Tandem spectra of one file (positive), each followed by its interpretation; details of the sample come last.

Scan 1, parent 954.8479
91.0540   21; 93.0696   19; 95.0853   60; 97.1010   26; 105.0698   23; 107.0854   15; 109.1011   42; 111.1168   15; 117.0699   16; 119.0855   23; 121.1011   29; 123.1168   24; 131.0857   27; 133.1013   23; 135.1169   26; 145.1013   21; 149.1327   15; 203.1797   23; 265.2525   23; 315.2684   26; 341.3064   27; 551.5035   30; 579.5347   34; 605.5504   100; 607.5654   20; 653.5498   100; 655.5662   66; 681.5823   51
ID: Peaks explained: 681.5823 C45H77O4+, 655.5662 C43H75O4+, 653.5498 C43H73O4+, 605.5504 C39H73O4+, 109.1011 C8H13+, 95.0853 C7H11+. Level 3: TG 58:5 | C61H108O6 | [M+NH4]+. Observed at 71.9 min.

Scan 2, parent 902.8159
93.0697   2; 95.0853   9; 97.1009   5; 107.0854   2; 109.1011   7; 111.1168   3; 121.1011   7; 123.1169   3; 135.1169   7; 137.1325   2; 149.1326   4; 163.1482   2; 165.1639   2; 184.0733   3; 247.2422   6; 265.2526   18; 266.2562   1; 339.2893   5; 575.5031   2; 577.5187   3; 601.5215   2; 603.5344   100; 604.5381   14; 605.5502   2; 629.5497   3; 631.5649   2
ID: [M+NH4]+ of TG 54:3, C57H104O6 (rule-based lipid annotation). Observed at 71.4 min.

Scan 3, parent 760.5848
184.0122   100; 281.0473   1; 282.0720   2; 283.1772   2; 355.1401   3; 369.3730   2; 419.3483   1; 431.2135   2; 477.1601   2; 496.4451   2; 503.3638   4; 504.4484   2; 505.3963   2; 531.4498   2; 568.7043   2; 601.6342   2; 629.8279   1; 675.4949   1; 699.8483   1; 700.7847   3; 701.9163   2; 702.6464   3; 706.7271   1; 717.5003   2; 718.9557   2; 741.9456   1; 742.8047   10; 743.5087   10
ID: Ion formula C42H83NO8P+; adduct and structure open. Observed at 88.0 min.

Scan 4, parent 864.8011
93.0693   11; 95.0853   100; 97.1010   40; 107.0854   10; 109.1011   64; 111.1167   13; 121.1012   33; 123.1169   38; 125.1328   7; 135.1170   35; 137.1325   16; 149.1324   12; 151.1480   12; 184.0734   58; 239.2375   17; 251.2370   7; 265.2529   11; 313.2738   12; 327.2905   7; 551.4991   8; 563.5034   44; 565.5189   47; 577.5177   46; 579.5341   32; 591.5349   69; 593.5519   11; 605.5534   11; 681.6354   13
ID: Level 3: TG 51:1 | C54H102O6 | [M+NH4]+. Observed at 71.8 min.

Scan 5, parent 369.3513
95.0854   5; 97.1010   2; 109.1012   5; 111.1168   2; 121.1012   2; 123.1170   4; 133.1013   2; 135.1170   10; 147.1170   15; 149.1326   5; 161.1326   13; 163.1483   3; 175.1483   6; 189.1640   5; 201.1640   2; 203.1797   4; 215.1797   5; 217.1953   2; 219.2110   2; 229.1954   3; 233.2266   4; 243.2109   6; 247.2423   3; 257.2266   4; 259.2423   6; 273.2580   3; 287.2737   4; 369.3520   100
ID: Ion formula C27H45+; adduct and structure open. Likely class: Steroids and steroid derivatives. Observed at 72.3 min.

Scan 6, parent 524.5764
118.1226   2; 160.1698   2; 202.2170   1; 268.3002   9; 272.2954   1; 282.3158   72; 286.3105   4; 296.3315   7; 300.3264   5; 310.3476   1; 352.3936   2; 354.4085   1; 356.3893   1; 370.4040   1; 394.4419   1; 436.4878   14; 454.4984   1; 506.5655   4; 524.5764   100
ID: Ion C35H74NO+, likely [M]+ of C35H74NO; structure open. Observed at 72.0 min.

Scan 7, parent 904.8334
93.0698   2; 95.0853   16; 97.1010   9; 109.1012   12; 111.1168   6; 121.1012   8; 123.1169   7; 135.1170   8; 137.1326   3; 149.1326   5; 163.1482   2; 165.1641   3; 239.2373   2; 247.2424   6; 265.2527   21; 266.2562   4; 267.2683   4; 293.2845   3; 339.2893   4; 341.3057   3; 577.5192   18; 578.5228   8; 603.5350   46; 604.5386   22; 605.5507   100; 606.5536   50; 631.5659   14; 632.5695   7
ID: Level 3: TG 54:2 | C57H106O6 | [M+NH4]+. Observed at 72.0 min.

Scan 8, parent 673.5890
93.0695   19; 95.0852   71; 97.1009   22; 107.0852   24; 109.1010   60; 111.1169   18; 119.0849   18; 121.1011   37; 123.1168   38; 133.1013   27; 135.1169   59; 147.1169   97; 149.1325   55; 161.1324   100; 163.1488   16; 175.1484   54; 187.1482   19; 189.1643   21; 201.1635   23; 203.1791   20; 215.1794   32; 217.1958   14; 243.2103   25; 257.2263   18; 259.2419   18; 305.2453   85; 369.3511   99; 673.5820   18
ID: Ion C45H78NaO2+, likely [M+Na]+ of C45H78O2; structure open. Likely class: Steroids and steroid derivatives. Observed at 73.4 min.

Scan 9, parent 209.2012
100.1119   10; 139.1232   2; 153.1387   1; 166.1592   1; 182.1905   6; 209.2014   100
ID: Ion C13H25N2+, likely [M+H]+ of C13H24N2; structure open. Observed at 79.6 min.

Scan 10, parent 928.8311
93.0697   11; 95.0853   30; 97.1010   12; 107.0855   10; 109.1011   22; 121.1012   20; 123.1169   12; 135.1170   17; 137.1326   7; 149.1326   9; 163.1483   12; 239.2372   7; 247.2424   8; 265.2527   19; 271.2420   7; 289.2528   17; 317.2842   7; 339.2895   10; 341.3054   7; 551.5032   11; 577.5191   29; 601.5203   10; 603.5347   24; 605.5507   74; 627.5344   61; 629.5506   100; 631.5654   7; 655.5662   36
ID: Fragments: 629.5506 C41H73O4+, 627.5344 C41H71O4+, 605.5507 C39H73O4+. triacylglycerol; TG 56:4; C59H106O6; [M+NH4]+. Observed at 71.6 min.

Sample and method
Organism: Homo sapiens
Acquired on: LTQ Orbitrap Velos
Time: 0 h
Method: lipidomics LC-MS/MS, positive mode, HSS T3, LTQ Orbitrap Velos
Material: primary lung fibroblasts
Treatment: icMERS-CoV infection
Study: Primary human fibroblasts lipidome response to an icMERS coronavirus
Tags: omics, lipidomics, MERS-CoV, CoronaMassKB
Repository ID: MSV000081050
